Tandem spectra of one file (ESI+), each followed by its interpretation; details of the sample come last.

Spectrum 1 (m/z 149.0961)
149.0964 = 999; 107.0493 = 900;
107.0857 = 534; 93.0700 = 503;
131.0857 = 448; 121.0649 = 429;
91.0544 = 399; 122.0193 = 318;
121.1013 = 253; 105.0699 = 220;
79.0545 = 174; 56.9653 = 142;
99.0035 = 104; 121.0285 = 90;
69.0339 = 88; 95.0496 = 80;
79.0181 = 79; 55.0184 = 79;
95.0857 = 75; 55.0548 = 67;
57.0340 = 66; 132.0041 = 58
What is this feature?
Composition C10H13O+; not identified further. (p = 1.00). It comes off at 2.1 min.
Peak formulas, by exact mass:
  55.0184 C3H3O+ (C7H10 lost)
  55.0548 C4H7+ (C6H6O lost)
  57.0340 C3H5O+ (C7H8 lost)
  69.0339 C4H5O+ (C6H8 lost)
  79.0181 C5H3O+ (C5H10 lost)
  79.0545 C6H7+ (C4H6O lost)
  91.0544 C7H7+ (C3H6O lost)
  93.0700 C7H9+ (C3H4O lost)
  95.0496 C6H7O+ (C4H6 lost)
  95.0857 C7H11+ (C3H2O lost)
  105.0699 C8H9+ (C2H4O lost)
  107.0493 C7H7O+ (C3H6 lost)
  107.0857 C8H11+ (C2H2O lost)
  121.0649 C8H9O+ (C2H4 lost)
  131.0857 C10H11+ (H2O lost)
  149.0964 C10H13O+ (precursor)

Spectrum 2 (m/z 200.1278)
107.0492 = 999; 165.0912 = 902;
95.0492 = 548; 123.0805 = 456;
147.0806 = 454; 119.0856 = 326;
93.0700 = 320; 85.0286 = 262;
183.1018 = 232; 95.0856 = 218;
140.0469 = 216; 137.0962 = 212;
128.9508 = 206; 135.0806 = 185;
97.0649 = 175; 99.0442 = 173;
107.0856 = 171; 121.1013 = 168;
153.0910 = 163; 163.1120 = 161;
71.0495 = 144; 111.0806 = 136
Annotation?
Ion formula probably C10H18NO3+. (p = 0.78). It comes off at 2.1 min.
Peak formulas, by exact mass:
  71.0495 C4H7O+ (C6H11NO2 lost)
  85.0286 C4H5O2+ (C6H13NO lost)
  93.0700 C7H9+ (C3H9NO3 lost)
  95.0492 C6H7O+ (C4H11NO2 lost)
  95.0856 C7H11+ (C3H7NO3 lost)
  97.0649 C6H9O+ (C4H9NO2 lost)
  99.0442 C5H7O2+ (C5H11NO lost)
  107.0492 C7H7O+ (C3H11NO2 lost)
  107.0856 C8H11+ (C2H7NO3 lost)
  111.0806 C7H11O+ (C3H7NO2 lost)
  119.0856 C9H11+ (CH7NO3 lost)
  137.0962 C9H13O+ (CH5NO2 lost)
  140.0469 C7H8O3+•
  147.0806 C10H11O+ (2 H2O + NH3 lost)
  153.0910 C9H13O2+ (CH5NO lost)
  165.0912 C10H13O2+ (H2O + NH3 lost)
  183.1018 C10H15O3+ (NH3 lost)

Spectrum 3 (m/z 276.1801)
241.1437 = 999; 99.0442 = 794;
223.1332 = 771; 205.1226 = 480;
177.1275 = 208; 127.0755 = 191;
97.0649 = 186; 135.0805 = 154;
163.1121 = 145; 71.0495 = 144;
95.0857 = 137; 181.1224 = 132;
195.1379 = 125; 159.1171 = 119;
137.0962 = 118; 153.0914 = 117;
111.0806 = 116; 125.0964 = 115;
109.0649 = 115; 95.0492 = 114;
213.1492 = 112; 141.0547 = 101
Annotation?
C13H26NO5+; most likely C13H22O5 as [M+NH4]+. No structure assigned. (p = 0.97). It comes off at 2.2 min.
Peak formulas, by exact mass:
  71.0495 C4H7O+
  95.0492 C6H7O+ (C7H19NO4 lost)
  95.0857 C7H11+ (C6H15NO5 lost)
  97.0649 C6H9O+ (C7H17NO4 lost)
  99.0442 C5H7O2+ (C8H19NO3 lost)
  109.0649 C7H9O+ (C6H17NO4 lost)
  111.0806 C7H11O+ (C6H15NO4 lost)
  127.0755 C7H11O2+ (C6H15NO3 lost)
  137.0962 C9H13O+ (C4H13NO4 lost)
  141.0547 C7H9O3+ (C6H17NO2 lost)
  159.1171 C12H15+ (CH11NO5 lost)
  163.1121 C11H15O+ (C2H11NO4 lost)
  177.1275 C12H17O+ (CH9NO4 lost)
  181.1224 C11H17O2+ (C2H9NO3 lost)
  195.1379 C12H19O2+ (CH7NO3 lost)
  205.1226 C13H17O2+ (H9NO3 lost)
  213.1492 C12H21O3+ (CH5NO2 lost)
  223.1332 C13H19O3+ (2 H2O + NH3 lost)
  241.1437 C13H21O4+ (H2O + NH3 lost)

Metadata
Organism or sample type: Homo sapiens
Acquired on: Q Exactive
Preparation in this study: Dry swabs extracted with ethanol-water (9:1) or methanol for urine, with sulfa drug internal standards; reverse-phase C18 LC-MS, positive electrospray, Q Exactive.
Material: oral cavity
Extract: ethanol-water (9:1)
Method: C18 positive ESI, Q Exactive
Clinical group: healthy
Project: Amerindians UrbanizationGradient
